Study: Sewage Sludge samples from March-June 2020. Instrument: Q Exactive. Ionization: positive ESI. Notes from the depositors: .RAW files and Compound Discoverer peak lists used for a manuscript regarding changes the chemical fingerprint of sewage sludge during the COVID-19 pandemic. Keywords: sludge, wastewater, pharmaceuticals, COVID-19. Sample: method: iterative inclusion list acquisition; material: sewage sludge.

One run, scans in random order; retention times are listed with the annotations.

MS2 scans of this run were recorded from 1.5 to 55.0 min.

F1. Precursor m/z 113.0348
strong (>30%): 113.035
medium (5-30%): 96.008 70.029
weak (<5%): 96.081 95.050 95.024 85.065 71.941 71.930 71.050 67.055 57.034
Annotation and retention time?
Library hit: Uracil; C4H4N2O2; [M+H]+; O=c1cc[nH]c(=O)[nH]1. Class: Diazines. Retention 2.53 min.
Peak assignments: m/z 70.029 C3H4NO+ (HNCO lost); m/z 95.024 C4H3N2O+ (H2O lost); m/z 96.008 C4H2NO2+ (NH3 lost); m/z 113.035 C4H5N2O2+ precursor

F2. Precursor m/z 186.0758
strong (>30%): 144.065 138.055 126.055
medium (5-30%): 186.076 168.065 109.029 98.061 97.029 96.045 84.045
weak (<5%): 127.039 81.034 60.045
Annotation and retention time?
Ion formula C8H12NO4+; adduct and structure open. Class: Organooxygen compounds. Retention 1.92 min.
Peak assignments: m/z 60.045 C2H6NO+ (C6H6O3 lost); m/z 81.034 C5H5O+ (C3H7NO3 lost); m/z 84.045 C4H6NO+ (C4H6O3 lost); m/z 96.045 C5H6NO+ (C3H6O3 lost); m/z 97.029 C5H5O2+ (C3H7NO2 lost); m/z 98.061 C5H8NO+ (C3H4O3 lost); m/z 109.029 C6H5O2+ (C2H7NO2 lost); m/z 126.055 C6H8NO2+ (C2H4O2 lost); m/z 127.039 C6H7O3+ (C2H5NO lost); m/z 138.055 C7H8NO2+ (CH4O2 lost); m/z 144.065 C6H10NO3+ (C2H2O lost); m/z 168.065 C8H10NO3+ (H2O lost); m/z 186.076 C8H12NO4+ precursor
Chance of each structure: N-acetylglucosamine, CC(=O)NC1C(O)OC(CO)C(O)C1O as [M+H-2H2O]+ (30%); N-Acetyl-D-Mannosamine, CC(=O)NC(C=O)C(O)C(O)C(O)CO as [M+H-2H2O]+ (13%); CC(=O)NC1C2OCC(O2)C(O)C1O as [M+H-H2O]+ (9%); 2-Acetamidoglucal, CC(=O)NC1=COC(CO)C(O)C1O as [M+H-H2O]+ (8%); CC(=O)NC1=CC(O)C(CO)OC1O as [M+H-H2O]+ (6%); none of these (34%)

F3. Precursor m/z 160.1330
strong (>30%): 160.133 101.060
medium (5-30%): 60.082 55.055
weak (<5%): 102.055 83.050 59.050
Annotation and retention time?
Ion formula C8H18NO2+; adduct and structure open. Retention 1.96 min.
Peak assignments: m/z 55.055 C4H7+ (C4H11NO2 lost); m/z 59.050 C3H7O+ (C5H11NO lost); m/z 60.082 C3H10N+ (C5H8O2 lost); m/z 83.050 C5H7O+ (C3H11NO lost); m/z 101.060 C5H9O2+ (C3H9N lost); m/z 102.055 C4H8NO2+ (C4H10 lost); m/z 160.133 C8H18NO2+ precursor

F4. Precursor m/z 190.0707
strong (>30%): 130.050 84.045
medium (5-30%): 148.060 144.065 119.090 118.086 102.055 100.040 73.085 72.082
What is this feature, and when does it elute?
Ion C7H12NO5+, likely [M+H]+ of C7H11NO5; structure open. Retention 2.66 min.
Peak assignments: m/z 72.082 C4H10N+ (C3H2O5 lost); m/z 84.045 C4H6NO+ (C3H6O4 lost); m/z 100.040 C4H6NO2+ (C3H6O3 lost); m/z 102.055 C4H8NO2+ (C3H4O3 lost); m/z 118.086 C5H12NO2+ (C2O3 lost); m/z 130.050 C5H8NO3+ (C2H4O2 lost); m/z 144.065 C6H10NO3+ (CH2O2 lost); m/z 148.060 C5H10NO4+ (C2H2O lost)
Chance of each structure for C7H11NO5 [M+H]+: N-acetyl-dl-glutamic acid, CC(=O)NC(CCC(=O)O)C(=O)O (25%); none of these (75%)

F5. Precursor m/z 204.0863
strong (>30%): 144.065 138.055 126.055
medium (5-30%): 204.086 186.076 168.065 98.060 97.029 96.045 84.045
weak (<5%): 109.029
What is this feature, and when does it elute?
Ion formula C8H14NO5+; adduct and structure open. Class: Organooxygen compounds. Retention 1.86 min.
Peak assignments: m/z 84.045 C4H6NO+ (C4H8O4 lost); m/z 96.045 C5H6NO+ (C3H8O4 lost); m/z 97.029 C5H5O2+ (C3H9NO3 lost); m/z 98.060 C5H8NO+ (C3H6O4 lost); m/z 109.029 C6H5O2+ (C2H9NO3 lost); m/z 126.055 C6H8NO2+ (C2H6O3 lost); m/z 138.055 C7H8NO2+ (CH6O3 lost); m/z 144.065 C6H10NO3+ (C2H4O2 lost); m/z 168.065 C8H10NO3+ (2 H2O lost); m/z 186.076 C8H12NO4+ (H2O lost); m/z 204.086 C8H14NO5+ precursor

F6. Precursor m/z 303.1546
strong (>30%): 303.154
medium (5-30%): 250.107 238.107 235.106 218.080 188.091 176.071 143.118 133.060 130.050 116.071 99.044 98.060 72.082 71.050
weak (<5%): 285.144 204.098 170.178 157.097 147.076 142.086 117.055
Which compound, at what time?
Ion formula C13H23N2O6+; adduct and structure open. Retention 2.08 min.
Peak assignments: m/z 71.050 C4H7O+; m/z 72.082 C4H10N+; m/z 98.060 C5H8NO+; m/z 99.044 C5H7O2+; m/z 116.071 C5H10NO2+ (C8H13NO4 lost); m/z 117.055 C5H9O3+ (C8H14N2O3 lost); m/z 130.050 C5H8NO3+ (C8H15NO3 lost); m/z 133.060 C4H9N2O3+ (C9H14O3 lost); m/z 142.086 C7H12NO2+ (C6H11NO4 lost); m/z 143.118 C7H15N2O+ (C6H8O5 lost); m/z 147.076 C5H11N2O3+ (C8H12O3 lost); m/z 157.097 C7H13N2O2+ (C6H10O4 lost); m/z 176.071 C10H10NO2+ (C3H13NO4 lost); m/z 188.091 C8H14NO4+ (C5H9NO2 lost); m/z 238.107 C12H16NO4+ (CH7NO2 lost); m/z 250.107 C13H16NO4+ (2 H2O + NH3 lost); m/z 285.144 C13H21N2O5+ (H2O lost); m/z 303.154 C13H23N2O6+ precursor
Chance of each structure for C13H22N2O6 [M+H]+: Mycosporine glutaminol, COC1=C(NC(CO)CCC(N)=O)CC(O)(CO)CC1=O (18%); none of these (82%)

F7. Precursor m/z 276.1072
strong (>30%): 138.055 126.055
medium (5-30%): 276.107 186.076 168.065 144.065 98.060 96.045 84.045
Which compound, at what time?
Ion formula C11H18NO7+; adduct and structure open. Class: Organooxygen compounds. Retention 2.32 min.
Peak assignments: m/z 84.045 C4H6NO+ (C7H12O6 lost); m/z 96.045 C5H6NO+ (C6H12O6 lost); m/z 98.060 C5H8NO+ (C6H10O6 lost); m/z 126.055 C6H8NO2+ (C5H10O5 lost); m/z 138.055 C7H8NO2+ (C4H10O5 lost); m/z 144.065 C6H10NO3+ (C5H8O4 lost); m/z 168.065 C8H10NO3+ (C3H8O4 lost); m/z 186.076 C8H12NO4+ (C3H6O3 lost); m/z 276.107 C11H18NO7+ precursor

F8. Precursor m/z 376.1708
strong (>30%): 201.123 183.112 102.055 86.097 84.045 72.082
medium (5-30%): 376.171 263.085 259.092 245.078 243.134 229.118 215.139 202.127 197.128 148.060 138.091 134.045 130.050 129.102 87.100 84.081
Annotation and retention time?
Ion C15H26N3O8+, likely [M+H]+ of C15H25N3O8; structure open. Retention 2.28 min.
Peak assignments: m/z 72.082 C4H10N+; m/z 84.045 C4H6NO+; m/z 84.081 C5H10N+; m/z 86.097 C5H12N+; m/z 102.055 C4H8NO2+; m/z 129.102 C6H13N2O+; m/z 130.050 C5H8NO3+; m/z 134.045 C4H8NO4+; m/z 138.091 C8H12NO+; m/z 148.060 C5H10NO4+; m/z 183.112 C9H15N2O2+ (C6H11NO6 lost); m/z 197.128 C10H17N2O2+ (C5H9NO6 lost); m/z 201.123 C9H17N2O3+ (C6H9NO5 lost); m/z 215.139 C10H19N2O3+ (C5H7NO5 lost); m/z 229.118 C10H17N2O4+ (C5H9NO4 lost); m/z 243.134 C11H19N2O4+ (C4H7NO4 lost); m/z 245.078 C9H13N2O6+ (C6H13NO2 lost); m/z 376.171 C15H26N3O8+ precursor

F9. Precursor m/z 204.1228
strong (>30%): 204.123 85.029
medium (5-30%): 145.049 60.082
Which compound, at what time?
Ion formula C9H18NO4+; adduct and structure open. Class: Carboxylic acids and derivatives. Retention 2.14 min.
Peak assignments: m/z 60.082 C3H10N+ (C6H8O4 lost); m/z 85.029 C4H5O2+ (C5H13NO2 lost); m/z 145.049 C6H9O4+ (C3H9N lost); m/z 204.123 C9H18NO4+ precursor

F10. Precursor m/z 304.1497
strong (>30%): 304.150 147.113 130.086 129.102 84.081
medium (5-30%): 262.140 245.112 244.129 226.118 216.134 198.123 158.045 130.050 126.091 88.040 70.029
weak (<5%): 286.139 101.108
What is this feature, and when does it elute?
Ion C12H22N3O6+, likely [M+H]+ of C12H21N3O6; structure open. Retention 1.89 min.
Peak assignments: m/z 70.029 C3H4NO+; m/z 84.081 C5H10N+; m/z 88.040 C3H6NO2+; m/z 101.108 C5H13N2+; m/z 126.091 C7H12NO+ (C5H10N2O5 lost); m/z 129.102 C6H13N2O+ (C6H9NO5 lost); m/z 130.050 C5H8NO3+ (C7H14N2O3 lost); m/z 130.086 C6H12NO2+ (C6H10N2O4 lost); m/z 147.113 C6H15N2O2+ (C6H7NO4 lost); m/z 158.045 C6H8NO4+ (C6H14N2O2 lost); m/z 198.123 C9H16N3O2+ (C3H6O4 lost); m/z 216.134 C9H18N3O3+ (C3H4O3 lost); m/z 226.118 C10H16N3O3+ (C2H6O3 lost); m/z 244.129 C10H18N3O4+ (C2H4O2 lost); m/z 262.140 C10H20N3O5+ (C2H2O lost); m/z 304.150 C12H22N3O6+ precursor

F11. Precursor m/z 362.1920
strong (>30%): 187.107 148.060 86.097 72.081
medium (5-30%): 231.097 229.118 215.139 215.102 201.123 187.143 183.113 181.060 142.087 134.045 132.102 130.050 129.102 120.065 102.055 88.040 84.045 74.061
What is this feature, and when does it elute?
Ion C15H28N3O7+, likely [M+H]+ of C15H27N3O7; structure open. Retention 2.30 min.
Peak assignments: m/z 72.081 C4H10N+; m/z 74.061 C3H8NO+; m/z 84.045 C4H6NO+; m/z 86.097 C5H12N+; m/z 88.040 C3H6NO2+; m/z 102.055 C4H8NO2+; m/z 120.065 C4H10NO3+; m/z 129.102 C6H13N2O+; m/z 130.050 C5H8NO3+; m/z 132.102 C6H14NO2+; m/z 134.045 C4H8NO4+; m/z 142.087 C7H12NO2+; m/z 148.060 C5H10NO4+; m/z 181.060 C8H9N2O3+ (C7H19NO4 lost); m/z 183.113 C9H15N2O2+ (C6H13NO5 lost); m/z 187.107 C8H15N2O3+ (C7H13NO4 lost); m/z 215.139 C10H19N2O3+ (C5H9NO4 lost)

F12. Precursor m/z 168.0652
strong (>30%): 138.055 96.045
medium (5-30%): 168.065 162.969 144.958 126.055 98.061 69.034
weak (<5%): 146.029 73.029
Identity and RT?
Ion formula C8H10NO3+; adduct and structure open. Retention 1.95 min.
Peak assignments: m/z 69.034 C4H5O+ (C4H5NO2 lost); m/z 73.029 C3H5O2+ (C5H5NO lost); m/z 96.045 C5H6NO+ (C3H4O2 lost); m/z 98.061 C5H8NO+ (C3H2O2 lost); m/z 126.055 C6H8NO2+ (C2H2O lost); m/z 138.055 C7H8NO2+ (CH2O lost); m/z 168.065 C8H10NO3+ precursor

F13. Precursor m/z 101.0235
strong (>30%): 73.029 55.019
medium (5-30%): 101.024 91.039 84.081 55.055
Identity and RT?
Ion formula C4H5O3+; adduct and structure open. Retention 2.30 min.
Peak assignments: m/z 55.019 C3H3O+ (CH2O2 lost); m/z 73.029 C3H5O2+ (CO lost); m/z 101.024 C4H5O3+ precursor
Chance of each structure for C4H6O4 [M+H-H2O]+: Succinic acid, O=C(O)CCC(=O)O (30%); Methylmalonic acid, CC(C(=O)O)C(=O)O (6%); none of these (64%)

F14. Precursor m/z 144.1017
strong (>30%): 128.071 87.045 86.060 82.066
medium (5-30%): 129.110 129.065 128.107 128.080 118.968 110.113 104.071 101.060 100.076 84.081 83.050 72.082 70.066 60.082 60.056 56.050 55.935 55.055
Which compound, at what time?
Ion formula C7H14NO2+; adduct and structure open. Retention 2.12 min.
Peak assignments: m/z 55.055 C4H7+ (C3H7NO2 lost); m/z 56.050 C3H6N+ (C4H8O2 lost); m/z 60.082 C3H10N+ (C4H4O2 lost); m/z 70.066 C4H8N+ (C3H6O2 lost); m/z 72.082 C4H10N+ (C3H4O2 lost); m/z 82.066 C5H8N+ (C2H6O2 lost); m/z 83.050 C5H7O+ (C2H7NO lost); m/z 84.081 C5H10N+ (C2H4O2 lost); m/z 86.060 C4H8NO+ (C3H6O lost); m/z 87.045 C4H7O2+ (C3H7N lost); m/z 100.076 C5H10NO+ (C2H4O lost); m/z 101.060 C5H9O2+ (C2H5N lost); m/z 104.071 C4H10NO2+ (C3H4 lost); m/z 128.071 C6H10NO2+ (CH4 lost)

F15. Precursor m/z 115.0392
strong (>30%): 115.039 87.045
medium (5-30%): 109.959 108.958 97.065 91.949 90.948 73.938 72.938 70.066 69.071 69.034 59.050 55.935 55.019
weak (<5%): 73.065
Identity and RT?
Ion formula C5H7O3+; adduct and structure open. Possibly formed in the source. Retention 3.87 min.
Peak assignments: m/z 55.019 C3H3O+ (C2H4O2 lost); m/z 59.050 C3H7O+ (C2O2 lost); m/z 69.034 C4H5O+ (CH2O2 lost); m/z 87.045 C4H7O2+ (CO lost); m/z 115.039 C5H7O3+ precursor

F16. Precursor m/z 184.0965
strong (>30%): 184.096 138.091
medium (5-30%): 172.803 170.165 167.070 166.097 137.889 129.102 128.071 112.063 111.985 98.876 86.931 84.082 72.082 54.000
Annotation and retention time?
Ion C9H14NO3+, likely [M+H]+ of C9H13NO3; structure open. Retention 2.20 min.
Peak assignments: m/z 72.082 C4H10N+ (C5H4O3 lost); m/z 84.082 C5H10N+ (C4H4O3 lost); m/z 128.071 C6H10NO2+ (C3H4O lost); m/z 138.091 C8H12NO+ (CH2O2 lost); m/z 167.070 C9H11O3+ (NH3 lost); m/z 184.096 C9H14NO3+ precursor

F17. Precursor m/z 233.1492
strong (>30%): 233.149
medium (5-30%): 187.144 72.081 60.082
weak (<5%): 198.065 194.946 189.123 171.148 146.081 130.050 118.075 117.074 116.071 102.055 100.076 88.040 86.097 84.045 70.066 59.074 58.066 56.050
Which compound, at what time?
Ion formula C10H21N2O4+; adduct and structure open. Class: Carboxylic acids and derivatives. Retention 2.17 min.
Peak assignments: m/z 56.050 C3H6N+ (C7H15NO4 lost); m/z 58.066 C3H8N+ (C7H13NO4 lost); m/z 60.082 C3H10N+ (C7H11NO4 lost); m/z 70.066 C4H8N+ (C6H13NO4 lost); m/z 72.081 C4H10N+ (C6H11NO4 lost); m/z 84.045 C4H6NO+ (C6H15NO3 lost); m/z 86.097 C5H12N+ (C5H9NO4 lost); m/z 88.040 C3H6NO2+ (C7H15NO2 lost); m/z 100.076 C5H10NO+ (C5H11NO3 lost); m/z 102.055 C4H8NO2+ (C6H13NO2 lost); m/z 116.071 C5H10NO2+ (C5H11NO2 lost); m/z 130.050 C5H8NO3+ (C5H13NO lost); m/z 146.081 C6H12NO3+ (C4H9NO lost); m/z 187.144 C9H19N2O2+ (CH2O2 lost); m/z 189.123 C8H17N2O3+ (C2H4O lost); m/z 233.149 C10H21N2O4+ precursor

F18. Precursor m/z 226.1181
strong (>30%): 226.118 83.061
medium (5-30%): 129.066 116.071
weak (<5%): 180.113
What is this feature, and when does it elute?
Ion formula C10H16N3O3+; adduct and structure open. Class: Carboxylic acids and derivatives. Retention 2.06 min.
Peak assignments: m/z 83.061 C4H7N2+ (C6H9NO3 lost); m/z 116.071 C5H10NO2+ (C5H6N2O lost); m/z 129.066 C5H9N2O2+ (C5H7NO lost); m/z 180.113 C9H14N3O+ (CH2O2 lost); m/z 226.118 C10H16N3O3+ precursor

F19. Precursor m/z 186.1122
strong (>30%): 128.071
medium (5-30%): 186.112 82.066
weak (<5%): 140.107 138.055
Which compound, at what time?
Ion formula C9H16NO3+; adduct and structure open. Class: Carboxylic acids and derivatives. Retention 2.57 min.
Peak assignments: m/z 82.066 C5H8N+ (C4H8O3 lost); m/z 128.071 C6H10NO2+ (C3H6O lost); m/z 138.055 C7H8NO2+ (C2H8O lost); m/z 140.107 C8H14NO+ (CH2O2 lost); m/z 186.112 C9H16NO3+ precursor

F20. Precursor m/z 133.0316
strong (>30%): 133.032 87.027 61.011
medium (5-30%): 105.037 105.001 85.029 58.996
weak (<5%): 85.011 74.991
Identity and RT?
Ion C5H9O2S+, likely [M+H]+ of C5H8O2S; structure open. Class: Lactones. Retention 2.23 min.
Peak assignments: m/z 58.996 C2H3S+ (C3H6O2 lost); m/z 61.011 C2H5S+ (C3H4O2 lost); m/z 74.991 C2H3OS+ (C3H6O lost); m/z 85.011 C4H5S+ (CH4O2 lost); m/z 85.029 C4H5O2+ (CH4S lost); m/z 87.027 C4H7S+ (CH2O2 lost); m/z 105.001 C3H5O2S+ (C2H4 lost); m/z 105.037 C4H9OS+ (CO lost); m/z 133.032 C5H9O2S+ precursor
Chance of each structure for C5H8O2S [M+H]+: 3-methylsulfanyloxolan-2-one, CSC1CCOC1=O (42%); none of these (58%)
